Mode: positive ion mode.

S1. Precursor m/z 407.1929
strong (>30%): 155.0816 [C7H11N2O2+] 273.0620 242.1137 [C10H16N3O4+] 235.1079 [C12H15N2O3+] 253.1184 [C12H17N2O4+] 166.0864 [C9H12NO2+] 407.1923 [precursor]
medium (5-30%): 292.1294 [C14H18N3O4+] 389.1094 127.0866 [C6H11N2O+] 389.1819 [C19H25N4O5+] 260.1242 [C10H18N3O5+] 207.1131 [C11H15N2O2+] 310.1399 [C14H20N3O5+] 120.0809 [C8H10N+] 156.0771 [C6H10N3O2+] 150.0585 145.0609 [C5H9N2O3+]
Result: Ion C19H27N4O6+, likely [M+H]+ of C19H26N4O6; structure open. Confidence 1.00. Retention time: 92 s.
Structure candidates for C19H26N4O6 [M+H]+, most likely first: O=C(CNC(=O)C1CCCN1)NC(CO)C(=O)NC(Cc1ccccc1)C(=O)O (in silico) 16%; none of these 84%

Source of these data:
Organism: Flavobacterium sp. GV063
Acquired on: Q Exactive
Preparation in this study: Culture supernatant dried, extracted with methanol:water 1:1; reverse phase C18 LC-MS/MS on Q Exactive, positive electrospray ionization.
This injection: strain: Flavobacterium sp. GV063; method: C18 reverse phase, positive mode, Q Exactive; medium: R2A; material: culture supernatant; extract: methanol-water (1:1)
Title: Populus trees 153 microbial isolates
Tags: Populus tree, Plant-microbiome
Repository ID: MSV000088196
